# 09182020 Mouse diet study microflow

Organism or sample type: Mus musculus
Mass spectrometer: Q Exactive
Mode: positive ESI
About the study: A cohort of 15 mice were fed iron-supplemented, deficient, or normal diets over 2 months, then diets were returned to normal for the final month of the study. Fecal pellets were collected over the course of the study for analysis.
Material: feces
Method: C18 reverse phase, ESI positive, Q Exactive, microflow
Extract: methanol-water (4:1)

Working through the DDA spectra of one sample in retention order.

{"title": 1, "selected_ion_mz": 441.2840, "precursor_charge": "1+", "rt_s": 272, "data": [[85.0653, 5351, "C5H9O+"], [93.0704, 1243, "C7H9+"], [95.0861, 1328, "C7H11+"], [119.0859, 1055, "C9H11+"], [131.0858, 1286, "C10H11+"], [157.1016, 1608, "C12H13+"], [209.1328, 1310, "C16H17+"], [225.1638, 2494, "C17H21+"], [333.2229, 1843], [335.2226, 1512, "C20H31O4+"], [351.2321, 5288, "C24H31O2+"], [369.2425, 8573, "C24H33O3+"], [387.2536, 9999, "C24H35O4+"], [405.2643, 3027, "C24H37O5+"]]}
Interpretation: Likely formula C24H40O7 ([M+H]+, ion C24H41O7+). Likely class: Steroids and steroid derivatives. (p = 0.97).
Ranked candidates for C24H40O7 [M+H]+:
- CC(CCC(=O)O)C1CCC2C3C(O)CC4CC(O)CC(O)(O)C4(C)C3CC(O)C12C, p=0.05
- CC(CCC(=O)O)C1CCC2C3C(O)C(O)C4CC(O)C(O)CC4(C)C3CC(O)C12C (in silico), p=0.05
- CC(CCC(=O)O)C1CCC2C3C(CC(O)C12C)C1(C)CCC(O)(O)CC1CC3(O)O, p=0.04
- something else, p=0.86

{"title": 2, "selected_ion_mz": 449.3262, "precursor_charge": "1+", "rt_s": 273, "data": [[95.0861, 1781, "C7H11+"], [107.0859, 1904, "C8H11+"], [131.0856, 1721, "C10H11+"], [145.1015, 1833, "C11H13+"], [159.1170, 2160, "C12H15+"], [211.1476, 1835], [231.1741, 2098, "C16H23O+"], [239.1794, 1885, "C18H23+"], [253.1952, 6020], [255.2105, 3750, "C19H27+"], [271.2054, 6684, "C19H27O+"], [395.2946, 9999, "C27H39O2+"], [413.3050, 3921, "C27H41O3+"], [431.3162, 1590, "C27H43O4+"]]}
Interpretation: Ion formula C27H45O5+; adduct and structure open. Likely class: Steroids and steroid derivatives. (p = 1.00).
Ranked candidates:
- CC(CCC(O)C(C)C1C(O)CC2C3C(O)CC4CC(O)CCC4(C)C3CCC21C)C(=O)O as [M+H-H2O]+, p=0.17
- CC(CCC(O)C(C)C1CCC2C3C(O)CC4CC(O)CCC4(C)C3CC(O)C12C)C(=O)O as [M+H-H2O]+, p=0.09
- CC1CCC(C(C)C2CCC3C4C(O)CC5CC(O)CCC5(C)C4CC(O)C23C)OC1=O as [M+H]+, p=0.03
- CC(CCC(O)C(C)C(=O)O)C1C(O)CC2C3C(O)CC4CC(O)CCC4(C)C3CCC21C as [M+H-H2O]+, p=0.03
- something else, p=0.68

{"title": 3, "selected_ion_mz": 423.2739, "precursor_charge": "1+", "rt_s": 274, "data": [[95.0861, 1498, "C7H11+"], [157.1010, 1223, "C12H13+"], [191.1430, 1949], [209.1537, 1437], [211.1481, 1678, "C16H19+"], [225.1637, 2380], [305.2261, 1356, "C23H29+"], [323.2367, 1952, "C23H31O+"], [333.2213, 2208, "C24H29O+"], [341.2474, 1456, "C23H33O2+"], [351.2319, 8964, "C24H31O2+"], [369.2426, 9999, "C24H33O3+"], [387.2532, 4550, "C24H35O4+"], [405.2640, 3757, "C24H37O5+"]]}
Interpretation: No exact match. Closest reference: a known compound, CCC(CO)OC(=O)CCC(C)C1CCC2C3C(=O)CC4CC(O)CCC4(C)C3CC(=O)C12C ([M+H]+ 477.3211), shifted by -54.0470 (-C4H6). 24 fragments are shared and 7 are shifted. So [M+H]+ of C24H38O6. The link is tentative.

{"title": 4, "selected_ion_mz": 371.2581, "precursor_charge": "1+", "rt_s": 274, "data": [[81.0693, 695, "C6H9+"], [93.0691, 685], [95.0847, 1152], [145.1013, 920, "C11H13+"], [157.1013, 1223, "C12H13+"], [159.1170, 1139, "C12H15+"], [197.1325, 908, "C15H17+"], [211.1483, 1108, "C16H19+"], [225.1640, 666, "C17H21+"], [311.2006, 604, "C21H27O2+"], [317.2268, 883, "C24H29+"], [335.2371, 2213, "C24H31O+"], [353.2475, 9999, "C24H33O2+"], [371.2582, 6796, "precursor"]]}
Interpretation: Ion formula C24H35O3+; adduct and structure open. Likely class: Steroids and steroid derivatives. (p = 1.00)

{"title": 5, "selected_ion_mz": 357.2429, "precursor_charge": "1+", "rt_s": 275, "data": [[81.0705, 1362, "C6H9+"], [93.0706, 908, "C7H9+"], [95.0860, 1305, "C7H11+"], [121.1013, 976], [133.1013, 986], [145.1016, 1111, "C11H13+"], [157.1015, 1091, "C12H13+"], [197.1330, 998, "C15H17+"], [213.1282, 1612, "C15H17O+"], [229.1589, 1319, "C16H21O+"], [321.1700, 1149], [321.2232, 3217], [339.2322, 5956, "C23H31O2+"], [357.2422, 9999, "precursor"]]}
Interpretation: Ion formula C23H33O3+; adduct and structure open. Likely class: Steroids and steroid derivatives. (p = 0.99).
Ranked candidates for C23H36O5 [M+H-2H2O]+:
- CC12CCC(O)CC1CC(=O)C1C2CC(O)C2(C)C(CCCC(=O)O)CCC12, p=0.20
- CC(CC(=O)O)C1CCC2C3C(O)CC4CC(=O)CCC4(C)C3CC(O)C12C, p=0.19
- something else, p=0.61

{"title": 6, "selected_ion_mz": 389.2685, "precursor_charge": "1+", "rt_s": 275, "data": [[81.0705, 858, "C6H9+"], [95.0861, 1649, "C7H11+"], [133.1014, 923], [145.1013, 1228, "C11H13+"], [157.1013, 1246, "C12H13+"], [159.1170, 1507, "C12H15+"], [197.1328, 1091, "C15H17+"], [211.1485, 1365, "C16H19+"], [225.1636, 1070, "C17H21+"], [317.2271, 1351, "C24H29+"], [335.2369, 2905, "C24H31O+"], [353.2476, 9999, "C24H33O2+"], [371.2582, 7944, "C24H35O3+"], [389.2690, 1938, "precursor"]]}
Interpretation: Ion formula C24H37O4+; adduct and structure open. Likely class: Steroids and steroid derivatives. (p = 1.00)

{"title": 7, "selected_ion_mz": 439.2688, "precursor_charge": "1+", "rt_s": 275, "data": [[81.0706, 1759, "C6H9+"], [93.0704, 1494, "C7H9+"], [107.0858, 1417, "C8H11+"], [133.1013, 1369], [143.0857, 1345, "C11H11+"], [157.1011, 1498, "C12H13+"], [321.2216, 1612, "C23H29O+"], [331.2048, 1789], [339.2323, 2502, "C23H31O2+"], [349.2165, 4211, "C24H29O2+"], [367.2270, 6913, "C24H31O3+"], [385.2379, 9999, "C24H33O4+"], [403.2486, 7797, "C24H35O5+"], [421.2596, 1526, "C24H37O6+"]]}
Interpretation: Likely formula C24H38O7 ([M+H]+, ion C24H39O7+). Likely class: Steroids and steroid derivatives. (p = 0.95)

{"title": 8, "selected_ion_mz": 345.2427, "precursor_charge": "1+", "rt_s": 276, "data": [[81.0707, 1269, "C6H9+"], [107.0861, 1244, "C8H11+"], [145.1013, 1254, "C11H13+"], [147.1168, 1965], [159.1169, 3562, "C12H15+"], [161.1322, 1590, "C12H17+"], [173.1323, 1706, "C13H17+"], [253.1951, 6264, "C19H25+"], [271.2057, 1610, "C19H27O+"], [281.2259, 1595], [299.2363, 1561], [309.2227, 1850, "C22H29O+"], [327.2321, 9999, "C22H31O2+"], [345.2433, 3769, "precursor"]]}
Interpretation: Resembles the [M+H-H2O]+ spectrum of a known compound (CC1(C(=O)O)CCCC2(C)C1CCC13CC(CCC21)C1(CO)OC31, m/z 317.2111); the precursor differs by +C2H4. 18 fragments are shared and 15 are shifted. Ion formula C22H33O3+. The link is tentative.

{"title": 9, "selected_ion_mz": 387.2535, "precursor_charge": "1+", "rt_s": 276, "data": [[81.0705, 1431, "C6H9+"], [93.0704, 1424, "C7H9+"], [95.0860, 1701, "C7H11+"], [107.0860, 1399, "C8H11+"], [145.1011, 1531, "C11H13+"], [157.1012, 1560, "C12H13+"], [159.1171, 1071, "C12H15+"], [209.1328, 1399, "C16H17+"], [323.2370, 1010, "C23H31O+"], [333.2215, 3144, "C24H29O+"], [341.2477, 1499, "C23H33O2+"], [351.2320, 8617, "C24H31O2+"], [369.2426, 9848, "C24H33O3+"], [387.2532, 9999, "precursor"]]}
Interpretation: Ion formula C24H35O4+; adduct and structure open. (p = 1.00)

{"title": 10, "selected_ion_mz": 327.2320, "precursor_charge": "1+", "rt_s": 277, "data": [[81.0706, 1476, "C6H9+"], [93.0703, 1077, "C7H9+"], [105.0707, 1166, "C8H9+"], [107.0859, 1501, "C8H11+"], [133.1015, 1279], [145.1015, 1494, "C11H13+"], [159.1172, 2447, "C12H15+"], [161.1327, 1650, "C12H17+"], [173.1325, 1273, "C13H17+"], [253.1952, 7856, "C19H25+"], [281.2263, 1238, "C21H29+"], [291.1971, 1490], [309.2233, 1899], [327.2326, 9999, "precursor"]]}
Interpretation: Ion formula C22H31O2+; adduct and structure open. (p = 0.99).
Ranked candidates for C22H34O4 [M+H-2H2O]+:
- CC(C(=O)O)C1CCC2C3C(O)C=C4CC(O)CCC4(C)C3CCC12C (in silico), p=0.11
- something else, p=0.89

{"title": 11, "selected_ion_mz": 353.2481, "precursor_charge": "1+", "rt_s": 278, "data": [[81.0705, 714, "C6H9+"], [95.0860, 858, "C7H11+"], [131.0857, 789, "C10H11+"], [157.1011, 1471, "C12H13+"], [159.1168, 776, "C12H15+"], [171.1174, 778, "C13H15+"], [211.1480, 2016, "C16H19+"], [225.1635, 748, "C17H21+"], [252.1873, 1638, "C19H24+•"], [271.1690, 1203, "C18H23O2+"], [317.1749, 763], [324.2555, 970], [335.2378, 2280, "C24H31O+"], [353.2477, 9999, "precursor"]]}
Interpretation: Ion formula C24H33O2+; adduct and structure open. Likely class: Steroids and steroid derivatives. May be an in-source fragment. (p = 0.99)

{"title": 12, "selected_ion_mz": 405.2637, "precursor_charge": "1+", "rt_s": 279, "data": [[95.0860, 1792, "C7H11+"], [145.1012, 1203, "C11H13+"], [157.1013, 1338, "C12H13+"], [209.1328, 1745, "C16H17+"], [225.1636, 1210, "C17H21+"], [305.2266, 1813, "C23H29+"], [315.2112, 1384, "C24H27+"], [323.2369, 1819, "C23H31O+"], [333.2213, 4545, "C24H29O+"], [341.2481, 1442, "C23H33O2+"], [351.2321, 9906, "C24H31O2+"], [369.2428, 9999, "C24H33O3+"], [387.2531, 7260, "C24H35O4+"], [405.2645, 3064, "precursor"]]}
Interpretation: Ion formula C24H37O5+; adduct and structure open. Likely class: Steroids and steroid derivatives. (p = 1.00)

{"title": 13, "selected_ion_mz": 363.2528, "precursor_charge": "1+", "rt_s": 279, "data": [[121.1014, 1052], [133.1015, 1089], [145.1013, 1233, "C11H13+"], [147.1168, 1994], [159.1168, 3154, "C12H15+"], [161.1324, 2104, "C12H17+"], [173.1325, 1368, "C13H17+"], [253.1951, 4843], [271.2058, 1944], [281.2263, 2341], [299.2369, 3444, "C21H31O+"], [309.2214, 1848, "C22H29O+"], [327.2318, 9999, "C22H31O2+"], [345.2425, 2480, "C22H33O3+"]]}
Interpretation: Level 3: related to the [M+H-H2O]+ ion of aphidicolin, CC1(CO)C(O)CCC2(C)C1CCC1CC3CC12CCC3(O)CO, with +C2H2O (+42.0106 Da). 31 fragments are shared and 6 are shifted. That gives C22H35O4+. The formula is firmer than the structure.

{"title": 14, "selected_ion_mz": 423.2737, "precursor_charge": "1+", "rt_s": 280, "data": [[95.0860, 1385, "C7H11+"], [145.1012, 1186, "C11H13+"], [159.1169, 1141, "C12H15+"], [185.1327, 1673, "C14H17+"], [209.1332, 1135, "C16H17+"], [211.1483, 1389, "C16H19+"], [229.1590, 1990, "C16H21O+"], [323.2367, 1426, "C23H31O+"], [333.2214, 2125, "C24H29O+"], [341.2476, 2435, "C23H33O2+"], [351.2319, 7802, "C24H31O2+"], [369.2426, 9999, "C24H33O3+"], [387.2533, 9276, "C24H35O4+"], [405.2644, 3789, "C24H37O5+"]]}
Interpretation: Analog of 3a-7,12-diketo-cholanic-acid (CC(CCC(=O)O)C1CCC2C3C(=O)CC4CC(O)CCC4(C)C3CC(=O)C12C); mass difference +18.0106, +H2O. (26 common, 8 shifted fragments) Ion formula C24H39O6+. Reads as water added: a hydrated form, or a less dehydrated ion of the same compound. Treat the relationship as a lead only.

{"title": 15, "selected_ion_mz": 371.2582, "precursor_charge": "1+", "rt_s": 280, "data": [[81.0705, 1074, "C6H9+"], [95.0861, 1510, "C7H11+"], [145.1013, 1317, "C11H13+"], [147.1168, 1025], [157.1015, 1788, "C12H13+"], [159.1168, 1787, "C12H15+"], [197.1325, 1385, "C15H17+"], [211.1483, 2566, "C16H19+"], [252.1873, 1578, "C19H24+•"], [253.1949, 1640, "C19H25+"], [270.1980, 1417, "C19H26O+•"], [335.2378, 2917, "C24H31O+"], [353.2476, 9999, "C24H33O2+"], [371.2587, 8383, "precursor"]]}
Interpretation: Ion formula C24H35O3+; adduct and structure open. (p = 1.00)

{"title": 16, "selected_ion_mz": 393.2633, "precursor_charge": "1+", "rt_s": 280, "data": [[81.0706, 1449, "C6H9+"], [93.0705, 1194, "C7H9+"], [95.0860, 1897, "C7H11+"], [133.1013, 1234], [141.0551, 1180, "C7H9O3+"], [145.1012, 1256, "C11H13+"], [159.1171, 1456, "C12H15+"], [215.1798, 1758, "C16H23+"], [243.1740, 3525, "C17H23O+"], [321.2216, 1468, "C23H29O+"], [339.2317, 6913, "C23H31O2+"], [357.2403, 6757], [375.2528, 9691, "C23H35O4+"], [393.2639, 9999, "precursor"]]}
Interpretation: Ion formula C23H37O5+; adduct and structure open. (p = 0.99).
Ranked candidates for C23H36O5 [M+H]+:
- CC(CC(=O)O)C1CCC2C3C(O)CC4CC(=O)CCC4(C)C3CC(O)C12C, p=0.10
- something else, p=0.90

{"title": 17, "selected_ion_mz": 439.2690, "precursor_charge": "1+", "rt_s": 281, "data": [[81.0706, 694, "C6H9+"], [85.0654, 450, "C5H9O+"], [95.0860, 801, "C7H11+"], [107.0860, 484, "C8H11+"], [145.1014, 475, "C11H13+"], [159.1167, 483, "C12H15+"], [209.1321, 470, "C16H17+"], [331.2054, 899], [339.2321, 563, "C23H31O2+"], [349.2159, 2203], [367.2263, 2298], [385.2372, 9999, "C24H33O4+"], [403.2494, 1992, "C24H35O5+"], [421.2614, 995]]}
Interpretation: Likely formula C24H38O7 ([M+H]+, ion C24H39O7+). Likely class: Steroids and steroid derivatives. (p = 0.96)

{"title": 18, "selected_ion_mz": 379.2476, "precursor_charge": "1+", "rt_s": 282, "data": [[143.0856, 711, "C11H11+"], [169.1012, 1586, "C13H13+"], [195.1162, 660], [197.1327, 732, "C15H17+"], [217.1225, 915, "C14H17O2+"], [243.1380, 3540], [251.1795, 9999, "C19H23+"], [257.1541, 567], [269.1539, 754], [269.1902, 1725, "C19H25O+"], [279.2113, 1006, "C21H27+"], [297.2205, 1605], [325.2161, 3491, "C22H29O2+"], [343.2253, 1078]]}
Interpretation: Likely formula C22H34O5 ([M+H]+, ion C22H35O5+). Likely class: Steroids and steroid derivatives. (p = 0.70)

{"title": 19, "selected_ion_mz": 389.2686, "precursor_charge": "1+", "rt_s": 282, "data": [[95.0844, 2197], [145.1012, 1118, "C11H13+"], [157.1013, 1316, "C12H13+"], [159.1169, 1248, "C12H15+"], [211.1482, 2049, "C16H19+"], [227.1792, 1315, "C17H23+"], [252.1870, 961], [253.1948, 1086, "C19H25+"], [270.1977, 1263, "C19H26O+•"], [317.2262, 912, "C24H29+"], [335.2368, 3545, "C24H31O+"], [353.2476, 9999, "C24H33O2+"], [371.2581, 8236, "C24H35O3+"], [389.2686, 2252, "precursor"]]}
Interpretation: Ion formula C24H37O4+; adduct and structure open. (p = 1.00)

{"title": 20, "selected_ion_mz": 359.2582, "precursor_charge": "1+", "rt_s": 284, "data": [[95.0862, 1487, "C7H11+"], [109.1017, 1615, "C8H13+"], [119.0860, 1725, "C9H11+"], [133.1014, 1400], [135.1171, 1411], [137.0598, 3684, "C8H9O2+"], [145.1014, 1409, "C11H13+"], [147.1169, 2064], [159.1168, 2710, "C12H15+"], [161.1331, 1553, "C12H17+"], [281.2261, 1468, "C21H29+"], [323.2373, 2849, "C23H31O+"], [341.2477, 9999, "C23H33O2+"], [359.2591, 3488, "precursor"]]}
Interpretation: Ion formula C23H35O3+; adduct and structure open. (p = 1.00).
Ranked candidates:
- Nor-3k, 7a-COOH, CC(CC(=O)O)C1CCC2C3C(O)CC4CC(=O)CCC4(C)C3CCC12C as [M+H-H2O]+, p=0.26
- CC(CC(=O)O)C1CCC2C3CC(O)C4CC(=O)CCC4(C)C3CCC12C as [M+H-H2O]+, p=0.10
- CC12CCC(O)CC1CCC1C2CCC23CC4COC4C(=O)C2CCC13 as [M+H]+, p=0.04
- CC12CCC(=O)CC1CCC1C2CCC2(C)C1CCC21CCCC(=O)O1 as [M+H]+, p=0.04
- something else, p=0.56

{"title": 21, "selected_ion_mz": 423.2739, "precursor_charge": "1+", "rt_s": 285, "data": [[95.0861, 1103, "C7H11+"], [157.1013, 958, "C12H13+"], [159.1170, 931, "C12H15+"], [171.1167, 909, "C13H15+"], [185.1324, 1129, "C14H17+"], [189.1274, 1474, "C13H17O+"], [223.1485, 961, "C17H19+"], [323.2367, 1044, "C23H31O+"], [333.2214, 2131, "C24H29O+"], [341.2474, 2318, "C23H33O2+"], [351.2319, 6938, "C24H31O2+"], [369.2425, 9999, "C24H33O3+"], [387.2530, 7875, "C24H35O4+"], [405.2640, 3442, "C24H37O5+"]]}
Interpretation: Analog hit: 3a-7,12-diketo-cholanic-acid | CC(CCC(=O)O)C1CCC2C3C(=O)CC4CC(O)CCC4(C)C3CC(=O)C12C | [M+H]+ | delta +18.0106 | +H2O. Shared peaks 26, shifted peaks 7. That gives C24H39O6+. Reads as water added: a hydrated form, or a less dehydrated ion of the same compound. Treat the relationship as a lead only.

{"title": 22, "selected_ion_mz": 371.2581, "precursor_charge": "1+", "rt_s": 285, "data": [[81.0706, 908, "C6H9+"], [95.0860, 1359, "C7H11+"], [107.0860, 1180, "C8H11+"], [133.1015, 970], [145.1012, 1254, "C11H13+"], [147.1169, 1262], [157.1014, 1185, "C12H13+"], [159.1168, 1841, "C12H15+"], [197.1329, 1066, "C15H17+"], [211.1482, 1223, "C16H19+"], [227.1794, 964, "C17H23+"], [335.2376, 2317, "C24H31O+"], [353.2477, 9193, "C24H33O2+"], [371.2585, 9999, "precursor"]]}
Interpretation: Ion formula C24H35O3+; adduct and structure open. Likely class: Steroids and steroid derivatives. (p = 1.00)

{"title": 23, "selected_ion_mz": 375.2534, "precursor_charge": "1+", "rt_s": 286, "data": [[171.1167, 1137, "C13H15+"], [195.1170, 992, "C15H15+"], [213.1276, 1437, "C15H17O+"], [229.1224, 1195, "C15H17O2+"], [231.1380, 1466, "C15H19O2+"], [239.1431, 1678], [257.1535, 2661, "C17H21O2+"], [277.1946, 1050], [293.2276, 970, "C22H29+"], [303.2112, 1280, "C23H27+"], [321.2214, 6513, "C23H29O+"], [339.2320, 9999, "C23H31O2+"], [357.2422, 4934, "C23H33O3+"], [375.2531, 1719, "precursor"]]}
Interpretation: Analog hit: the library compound | CC(C=CC(=O)O)C1CCC2C3C(O)C(O)C4CC(O)CCC4(C)C3CCC12C | [M+H-H2O]+ | delta -14.0157 | -CH2. (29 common, 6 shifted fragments) Ion formula C23H35O4+. Treat the relationship as a lead only.

{"title": 24, "selected_ion_mz": 387.2538, "precursor_charge": "1+", "rt_s": 289, "data": [[81.0705, 1488, "C6H9+"], [93.0703, 1327, "C7H9+"], [95.0861, 1676, "C7H11+"], [119.0858, 1147, "C9H11+"], [133.1013, 1299], [157.1014, 1560, "C12H13+"], [159.1169, 1493, "C12H15+"], [209.1326, 1642, "C16H17+"], [323.2369, 1228, "C23H31O+"], [333.2216, 3525, "C24H29O+"], [341.2475, 1556, "C23H33O2+"], [351.2325, 9770, "C24H31O2+"], [369.2426, 9999, "C24H33O3+"], [387.2530, 9457, "precursor"]]}
Interpretation: Ion formula C24H35O4+; adduct and structure open. Likely class: Steroids and steroid derivatives. (p = 1.00)

{"title": 25, "selected_ion_mz": 423.2738, "precursor_charge": "1+", "rt_s": 291, "data": [[95.0860, 845, "C7H11+"], [157.1011, 793, "C12H13+"], [175.1118, 726, "C12H15O+"], [189.1272, 780], [223.1483, 673, "C17H19+"], [225.1638, 1658], [315.2101, 815], [323.2369, 677, "C23H31O+"], [333.2213, 2241, "C24H29O+"], [341.2472, 737], [351.2319, 7343, "C24H31O2+"], [369.2425, 9999, "C24H33O3+"], [387.2532, 4118, "C24H35O4+"], [405.2655, 995, "C24H37O5+"]]}
Interpretation: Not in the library, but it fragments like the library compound (CCC(CO)OC(=O)CCC(C)C1CCC2C3C(=O)CC4CC(O)CCC4(C)C3CC(=O)C12C) offset by -54.0470 = -C4H6. (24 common, 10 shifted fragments) That gives C24H38O6 ([M+H]+). Treat the relationship as a lead only.

{"title": 26, "selected_ion_mz": 371.2582, "precursor_charge": "1+", "rt_s": 291, "data": [[85.0654, 2088, "C5H9O+"], [95.0860, 1557, "C7H11+"], [107.0860, 1076, "C8H11+"], [133.1013, 1034], [145.1012, 1567, "C11H13+"], [147.1169, 1273], [157.1012, 2137, "C12H13+"], [159.1169, 2436, "C12H15+"], [197.1326, 1302, "C15H17+"], [211.1483, 1484, "C16H19+"], [227.1797, 1371, "C17H23+"], [335.2365, 2346], [353.2475, 8974, "C24H33O2+"], [371.2583, 9999, "precursor"]]}
Interpretation: Ion formula C24H35O3+; adduct and structure open. Likely class: Steroids and steroid derivatives. (p = 1.00)

{"title": 27, "selected_ion_mz": 377.2684, "precursor_charge": "1+", "rt_s": 292, "data": [[81.0704, 3073, "C6H9+"], [95.0860, 4211, "C7H11+"], [99.0810, 3918, "C6H11O+"], [107.0860, 3801, "C8H11+"], [121.1013, 3117], [145.1013, 2966, "C11H13+"], [151.1120, 3532, "C10H15O+"], [159.1172, 2986, "C12H15+"], [161.1325, 3786, "C12H17+"], [277.2164, 6435, "C18H29O2+"], [323.2372, 4126, "C23H31O+"], [341.2478, 9999, "C23H33O2+"], [359.2202, 3259], [359.2595, 3418, "C23H35O3+"]]}
Interpretation: Ion formula C23H37O4+; adduct and structure open. (p = 0.99)

{"title": 28, "selected_ion_mz": 423.2741, "precursor_charge": "1+", "rt_s": 296, "data": [[95.0861, 904, "C7H11+"], [145.1013, 670, "C11H13+"], [159.1170, 752, "C12H15+"], [209.1328, 842], [223.1481, 822], [225.1634, 1153, "C17H21+"], [227.1423, 848], [315.2105, 1030], [333.2213, 2546, "C24H29O+"], [341.2473, 720, "C23H33O2+"], [351.2318, 5600, "C24H31O2+"], [369.2426, 4934, "C24H33O3+"], [387.2531, 9999, "C24H35O4+"], [405.2658, 1215]]}
Interpretation: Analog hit: a known compound | CC(CCC(=O)O)C1CCC2C3C(=O)C(O)C4CC(O)CCC4(C)C3CCC12C | [M+H]+ | delta +15.9949 | +O. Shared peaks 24, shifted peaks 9. Formula C24H38O6, [M+H]+. The formula is firmer than the structure.

{"title": 29, "selected_ion_mz": 345.2424, "precursor_charge": "1+", "rt_s": 296, "data": [[107.0858, 756, "C8H11+"], [143.0857, 682], [145.1012, 1454, "C11H13+"], [147.1170, 782], [159.1169, 1335, "C12H15+"], [171.1166, 859, "C13H15+"], [217.1224, 666, "C14H17O2+"], [251.1797, 623], [253.1951, 7406, "C19H25+"], [254.2027, 702], [271.2059, 813, "C19H27O+"], [309.2213, 839, "C22H29O+"], [327.2319, 9999, "C22H31O2+"], [345.2425, 1669, "precursor"]]}
Interpretation: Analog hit: androstanedione | CC12CCC3C(CCC4CC(=O)CCC43C)C1CCC2=O | [M+H]+ | delta +56.0262 | +C3H4O. (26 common, 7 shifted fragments) Ion C22H33O3+, neutral C22H32O3. The link is tentative.

{"title": 30, "selected_ion_mz": 817.5811, "precursor_charge": "1+", "rt_s": 299, "data": [[81.0705, 409, "C6H9+"], [135.1169, 380], [145.1012, 434, "C11H13+"], [147.1169, 587], [159.1169, 1438, "C12H15+"], [161.1325, 790, "C12H17+"], [173.1326, 570, "C13H17+"], [199.1481, 405, "C15H19+"], [213.1640, 473, "C16H21+"], [319.2419, 644, "C24H31+"], [337.2525, 1559, "C24H33O+"], [343.2631, 340], [355.2632, 9999, "C24H35O2+"], [373.2738, 4472, "C24H37O3+"]]}
Interpretation: Ion formula C48H81O10+; adduct and structure open. Likely class: Steroids and steroid derivatives. (p = 1.00).
Ranked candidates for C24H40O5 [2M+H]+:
- Muricholic acid, CC(CCC(=O)O)C1CCC2C3C(O)C(O)C4CC(O)CCC4(C)C3CCC12C, p=0.30
- something else, p=0.70

{"title": 31, "selected_ion_mz": 296.2582, "precursor_charge": "1+", "rt_s": 303, "data": [[79.0548, 1333, "C6H7+"], [81.0705, 5366, "C6H9+"], [93.0702, 2063, "C7H9+"], [95.0860, 5161, "C7H11+"], [107.0860, 2805, "C8H11+"], [109.1016, 3186, "C8H13+"], [121.1014, 2785], [123.1169, 1632, "C9H15+"], [135.1168, 3435], [153.1269, 1710, "C10H17O+"], [243.2113, 1830, "C18H27+"], [261.2213, 3147, "C18H29O+"], [279.2319, 9999, "C18H31O2+"], [296.2592, 3164, "precursor"]]}
Interpretation: Ion formula C18H34NO2+; adduct and structure open. (p = 0.98)

{"title": 32, "selected_ion_mz": 337.2525, "precursor_charge": "1+", "rt_s": 303, "data": [[81.0703, 550, "C6H9+"], [95.0862, 572, "C7H11+"], [119.0860, 587, "C9H11+"], [121.1012, 559], [123.0805, 626, "C8H11O+"], [147.1172, 574], [157.1017, 589, "C12H13+"], [159.1169, 1439, "C12H15+"], [185.1327, 631, "C14H17+"], [209.1328, 649, "C16H17+"], [211.1483, 592, "C16H19+"], [223.1481, 608, "C17H19+"], [319.2433, 2334, "C24H31+"], [337.2527, 9999, "precursor"]]}
Interpretation: Tentative composition C24H33O+. May be an in-source fragment. (p = 0.78)

{"title": 33, "selected_ion_mz": 379.2478, "precursor_charge": "1+", "rt_s": 303, "data": [[107.0859, 2009, "C8H11+"], [119.0862, 1676, "C9H11+"], [145.1017, 1974, "C11H13+"], [159.1171, 3855, "C12H15+"], [219.1379, 3008, "C14H19O2+"], [265.1955, 2088, "C20H25+"], [283.2060, 2001, "C20H27O+"], [297.2206, 2021], [301.2166, 4265, "C20H29O2+"], [307.2053, 3527], [315.2331, 1798, "C21H31O2+"], [325.2162, 9438, "C22H29O2+"], [343.2267, 4746, "C22H31O3+"], [361.2374, 9999, "C22H33O4+"]]}
Interpretation: Ion formula C22H35O5+; adduct and structure open. (p = 1.00)
